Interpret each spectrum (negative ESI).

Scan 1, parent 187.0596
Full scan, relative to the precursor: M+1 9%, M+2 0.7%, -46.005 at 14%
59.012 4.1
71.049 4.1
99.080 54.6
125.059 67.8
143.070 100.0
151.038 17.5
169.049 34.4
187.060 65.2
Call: Ion formula C8H11O5-; adduct and structure open. Confidence 0.95. tR 2.8 min. Energy setting: 30.
Assigned peaks: 187.060 precursor; 169.049 C8H9O4- (loss of H2O); 151.038 C8H7O3- (loss of 2 H2O); 143.070 C7H11O3- (loss of CO2); 125.059 C7H9O2- (loss of CH2O3); 99.080 C6H11O- (loss of C2O4); 71.049 C4H7O-; 59.012 C2H3O2-

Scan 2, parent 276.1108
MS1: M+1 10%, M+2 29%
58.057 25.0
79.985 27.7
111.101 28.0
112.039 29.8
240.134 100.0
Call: Ion C11H19ClN3O3-, likely [M+Cl]- of C11H19N3O3; structure open. Likely class: Carboxylic acids and derivatives. This ion alone may not settle the call. Confidence 0.91. tR 2.8 min. Energy setting: 30.
Assigned peaks: 240.134 C11H18N3O3- (loss of HCl); 112.039 C5H6NO2-

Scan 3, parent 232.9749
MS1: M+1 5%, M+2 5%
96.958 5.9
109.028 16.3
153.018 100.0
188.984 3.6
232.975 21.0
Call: Ion C7H5O7S-, likely [M-H]- of C7H6O7S; structure open. Likely class: Organic sulfuric acids and derivatives. Confidence 0.99. tR 2.8 min. Energy setting: 30.
Assigned peaks: 232.975 precursor; 153.018 C7H5O4- (loss of SO3); 109.028 C6H5O2-; 96.958 HO4S-
Chance of each structure for C7H6O7S [M-H]-: 3,5-Dihydroxybenzoic acid sulfate, O=C(O)c1cc(O)cc(OS(=O)(=O)O)c1 (0.15); other (0.85)

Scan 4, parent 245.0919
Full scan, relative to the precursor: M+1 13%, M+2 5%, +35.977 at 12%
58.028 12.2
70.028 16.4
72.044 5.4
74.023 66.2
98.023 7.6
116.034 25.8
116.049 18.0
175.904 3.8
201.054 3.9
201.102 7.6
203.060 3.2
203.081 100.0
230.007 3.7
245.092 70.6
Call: C13H14N2O3, seen as [M-H]-. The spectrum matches N-Acetyltryptophan, c12ccccc1c(CC(N=C(C)O)C(=O)O)c[nH]2 (MSI level 2). (Carboxylic acids and derivatives). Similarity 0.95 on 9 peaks. tR 2.8 min. Energy setting: 30.
Assigned peaks: 245.092 precursor; 203.081 C11H11N2O2- (loss of C2H2O); 201.102 C12H13N2O- (loss of CO2); 116.049 C8H6N- (piece *c1c[nH]c2ccccc12); 116.034 C4H6NO3- (piece *C(N=C(C)O)C(=O)O); 98.023 C4H4NO2-; 74.023 C2H4NO2- glycinate; 72.044 C3H6NO-; 70.028 C3H4NO-; 58.028 C2H4NO-

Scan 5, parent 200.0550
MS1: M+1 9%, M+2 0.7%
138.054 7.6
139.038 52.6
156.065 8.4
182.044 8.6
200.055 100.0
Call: Ion C8H10NO5-, likely [M-H]- of C8H11NO5; structure open. Confidence 0.74. tR 2.9 min. Energy setting: 30.
Assigned peaks: 200.055 precursor; 182.044 C8H8NO4- (loss of H2O); 156.065 C7H10NO3- (loss of CO2); 139.038 C7H7O3- (loss of CH3NO2); 138.054 C7H8NO2- (loss of CH2O3)

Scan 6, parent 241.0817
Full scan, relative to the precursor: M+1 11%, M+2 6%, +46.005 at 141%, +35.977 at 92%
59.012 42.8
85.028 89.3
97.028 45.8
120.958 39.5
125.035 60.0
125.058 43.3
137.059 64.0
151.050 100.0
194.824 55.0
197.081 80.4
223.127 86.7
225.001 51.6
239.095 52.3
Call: Not annotated. tR 2.9 min. Energy setting: 30.

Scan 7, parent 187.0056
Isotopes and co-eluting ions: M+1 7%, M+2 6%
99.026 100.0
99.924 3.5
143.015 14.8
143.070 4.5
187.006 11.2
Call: Ion C7H7O4S-, likely [M-H]- of C7H8O4S; structure open. Confidence 0.92. tR 2.9 min. Energy setting: 30.
Assigned peaks: 187.006 precursor; 143.015 C6H7O2S- (loss of CO2); 99.026 C5H7S- (loss of C2O4)
Chance of each structure for C7H8O4S [M-H]-: 2-thiabicyclo[3.1.0]hexane-4,6-dicarboxylic acid, O=C(O)C1CSC2C(C(=O)O)C12 (0.07); 3,4-dihydro-2H-thiopyran-3,5-dicarboxylic acid, O=C(O)C1=CSCC(C(=O)O)C1 (0.04); other (0.89)

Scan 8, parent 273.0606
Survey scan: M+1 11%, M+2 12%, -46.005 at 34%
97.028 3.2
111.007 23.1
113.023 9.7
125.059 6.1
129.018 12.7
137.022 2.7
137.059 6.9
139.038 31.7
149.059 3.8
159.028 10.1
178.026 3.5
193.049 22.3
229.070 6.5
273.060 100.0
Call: Ion formula C11H13O8-; adduct and structure open. Confidence 0.99. tR 2.9 min. Energy setting: 30.
Assigned peaks: 273.060 precursor; 229.070 C10H13O6- (loss of CO2); 193.049 C10H9O4- (loss of CH4O4); 159.028 C6H7O5-; 149.059 C9H9O2-; 139.038 C7H7O3-; 137.059 C8H9O2-; 137.022 C7H5O3-; 129.018 C5H5O4-; 125.059 C7H9O2-; 113.023 C5H5O3-; 111.007 C5H3O3-; 97.028 C5H5O2-

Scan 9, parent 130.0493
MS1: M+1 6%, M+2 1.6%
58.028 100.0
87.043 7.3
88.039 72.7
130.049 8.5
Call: Ion C5H8NO3-, likely [M-H]- of C5H9NO3; structure open. Likely class: Carboxylic acids and derivatives. Confidence 0.97. tR 2.9 min. Energy setting: 30.
Assigned peaks: 130.049 precursor; 88.039 C3H6NO2- (loss of C2H2O); 87.043 C4H7O2- (loss of HNCO); 58.028 C2H4NO- (loss of C3H4O2)
Chance of each structure for C5H9NO3 [M-H]-: N-acetylalanine, CC(=O)NC(C)C(=O)O (0.50); N-Acetyl-beta-alanine, CC(=O)NCCC(=O)O (0.17); other (0.33)

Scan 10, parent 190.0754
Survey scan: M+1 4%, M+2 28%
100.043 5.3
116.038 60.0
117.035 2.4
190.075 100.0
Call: Unassigned. tR 2.9 min. Energy setting: 30.

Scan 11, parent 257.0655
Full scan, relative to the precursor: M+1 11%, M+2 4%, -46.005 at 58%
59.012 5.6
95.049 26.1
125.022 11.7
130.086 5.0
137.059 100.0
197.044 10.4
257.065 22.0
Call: Ion formula C11H13O7-; adduct and structure open. Confidence 1.00. tR 2.9 min. Energy setting: 30.
Assigned peaks: 257.065 precursor; 197.044 C9H9O5- (loss of C2H4O2); 137.059 C8H9O2-; 125.022 C6H5O3-; 95.049 C6H7O-; 59.012 C2H3O2-

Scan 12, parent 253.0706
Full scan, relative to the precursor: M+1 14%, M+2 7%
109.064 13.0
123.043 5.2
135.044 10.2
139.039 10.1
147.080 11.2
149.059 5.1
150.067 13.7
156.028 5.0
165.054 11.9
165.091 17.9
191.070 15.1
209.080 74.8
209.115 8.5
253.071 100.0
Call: Ion C12H13O6-, likely [M-H]- of C12H14O6; structure open. Confidence 0.96. tR 2.9 min. Energy setting: 30.
Assigned peaks: 253.071 precursor; 209.080 C11H13O4- (loss of CO2); 191.070 C11H11O3- (loss of CH2O3); 165.091 C10H13O2- (loss of C2O4); 165.054 C9H9O3- (loss of C3H4O3); 149.059 C9H9O2-; 147.080 C10H11O-; 139.039 C7H7O3-; 135.044 C8H7O2-; 123.043 C7H7O2-; 109.064 C7H9O-

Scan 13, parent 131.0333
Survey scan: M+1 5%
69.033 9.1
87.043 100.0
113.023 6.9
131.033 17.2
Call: Ion formula C5H7O4-; adduct and structure open. Confidence 1.00. tR 2.9 min. Energy setting: 30.
Assigned peaks: 131.033 precursor; 113.023 C5H5O3- (loss of H2O); 87.043 C4H7O2- (loss of CO2); 69.033 C4H5O- (loss of CH2O3)

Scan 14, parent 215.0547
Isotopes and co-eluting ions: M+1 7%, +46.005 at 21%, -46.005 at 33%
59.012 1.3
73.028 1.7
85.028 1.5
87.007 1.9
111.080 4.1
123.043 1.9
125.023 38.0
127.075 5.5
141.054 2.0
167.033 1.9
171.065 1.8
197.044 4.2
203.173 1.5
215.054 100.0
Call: Tentative composition C9H11O6-. Confidence 0.76. tR 3.0 min. Energy setting: 30.
Assigned peaks: 215.054 precursor; 197.044 C9H9O5- (loss of H2O); 171.065 C8H11O4- (loss of CO2); 167.033 C8H7O4- (loss of CH4O2); 141.054 C7H9O3- (loss of C2H2O3); 127.075 C7H11O2- (loss of C2O4); 125.023 C6H5O3- (loss of C3H6O3); 123.043 C7H7O2- (loss of C2H4O4); 87.007 C3H3O3-; 73.028 C3H5O2-

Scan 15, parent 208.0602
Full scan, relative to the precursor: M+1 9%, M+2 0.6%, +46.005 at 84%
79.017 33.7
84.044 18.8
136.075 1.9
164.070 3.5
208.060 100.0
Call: Tentative composition C10H10NO4-. Confidence 0.64. tR 3.0 min. Energy setting: 30.
Assigned peaks: 208.060 precursor; 164.070 C9H10NO2- (loss of CO2); 136.075 C8H10NO- (loss of C2O3); 84.044 C4H6NO-; 79.017 C5H3O-
Chance of each structure for C10H11NO4 [M-H]-: CN1CC23C=CC(O2)C(C(=O)O)C3C1=O (0.12); 1-(furan-2-ylmethyl)-5-oxopyrrolidine-2-carboxylic acid, O=C(O)C1CCC(=O)N1Cc1ccco1 (0.08); other (0.80)

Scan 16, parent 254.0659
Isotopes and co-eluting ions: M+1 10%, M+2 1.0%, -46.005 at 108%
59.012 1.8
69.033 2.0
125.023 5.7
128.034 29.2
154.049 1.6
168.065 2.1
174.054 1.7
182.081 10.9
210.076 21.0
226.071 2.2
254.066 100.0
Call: Ion formula C11H12NO6-; adduct and structure open. Likely class: Carboxylic acids and derivatives. Confidence 1.00. tR 3.0 min. Energy setting: 30.
Assigned peaks: 254.066 precursor; 226.071 C10H12NO5- (loss of CO); 210.076 C10H12NO4- (loss of CO2); 182.081 C9H12NO3- (loss of C2O3); 174.054 C10H8NO2- (loss of CH4O4); 168.065 C8H10NO3- (loss of C3H2O3); 154.049 C7H8NO3-; 128.034 C5H6NO3-; 125.023 C6H5O3-; 69.033 C4H5O-; 59.012 C2H3O2-

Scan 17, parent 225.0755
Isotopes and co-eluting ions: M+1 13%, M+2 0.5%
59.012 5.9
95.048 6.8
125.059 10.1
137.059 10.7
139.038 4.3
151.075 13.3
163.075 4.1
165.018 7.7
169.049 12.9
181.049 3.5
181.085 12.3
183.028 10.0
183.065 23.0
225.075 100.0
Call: Ion formula C11H13O5-; adduct and structure open. Confidence 1.00. tR 3.0 min. Energy setting: 30.
Assigned peaks: 225.075 precursor; 183.065 C9H11O4- (loss of C2H2O); 183.028 C8H7O5- (loss of C3H6); 181.085 C10H13O3- (loss of CO2); 181.049 C9H9O4- (loss of C2H4O); 169.049 C8H9O4- (loss of C3H4O); 165.018 C8H5O4- (loss of C3H8O); 163.075 C10H11O2- (loss of CH2O3); 151.075 C9H11O2- (loss of C2H2O3); 139.038 C7H7O3- (loss of C4H6O2); 137.059 C8H9O2- (loss of C3H4O3); 125.059 C7H9O2-; 95.048 C6H7O-; 59.012 C2H3O2-

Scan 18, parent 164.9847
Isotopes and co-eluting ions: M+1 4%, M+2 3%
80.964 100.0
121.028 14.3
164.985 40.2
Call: Ion C4H5O5S-, likely [M-H]- of C4H6O5S; structure open. Confidence 0.99. tR 3.0 min. Energy setting: 30.
Assigned peaks: 164.985 precursor; 80.964 HO3S- (loss of C4H4O2)
Chance of each structure for C4H6O5S [M-H]-: 5-oxooxolane-3-sulfonic acid, O=C1CC(S(=O)(=O)O)CO1 (0.20); 5-oxooxolane-2-sulfonic acid, O=C1CCC(S(=O)(=O)O)O1 (0.10); 2-oxooxolane-3-sulfonic acid, O=C1OCCC1S(=O)(=O)O (0.04); other (0.66)

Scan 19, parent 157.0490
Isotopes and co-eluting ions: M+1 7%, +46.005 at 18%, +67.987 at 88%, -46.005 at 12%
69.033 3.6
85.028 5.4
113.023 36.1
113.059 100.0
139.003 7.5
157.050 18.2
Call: Ion formula C7H9O4-; adduct and structure open. Confidence 0.91. tR 3.0 min. Energy setting: 30.
Assigned peaks: 157.050 precursor; 113.059 C6H9O2- (loss of CO2); 113.023 C5H5O3- (loss of C2H4O); 85.028 C4H5O2- (loss of C3H4O2)

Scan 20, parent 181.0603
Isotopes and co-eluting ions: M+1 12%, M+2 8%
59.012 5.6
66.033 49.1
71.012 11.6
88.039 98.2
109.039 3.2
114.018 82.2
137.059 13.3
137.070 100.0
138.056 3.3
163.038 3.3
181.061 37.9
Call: Tentative composition C8H9N2O3-. Confidence 0.86. tR 3.1 min. Energy setting: 30.
Assigned peaks: 181.061 precursor; 137.070 C7H9N2O- (loss of CO2); 114.018 C4H4NO3- (loss of C4H5N); 88.039 C3H6NO2- (loss of C5H3NO); 71.012 C3H3O2-; 66.033 C4H4N-; 59.012 C2H3O2-

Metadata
Sample origin: Homo sapiens
MS platform: Thermo Q Exactive Plus Orbitrap
Method: HILIC, negative mode
Material: jejunum lumen supernatant
Time: time point 13
Sample: factor: Time point 13
Study: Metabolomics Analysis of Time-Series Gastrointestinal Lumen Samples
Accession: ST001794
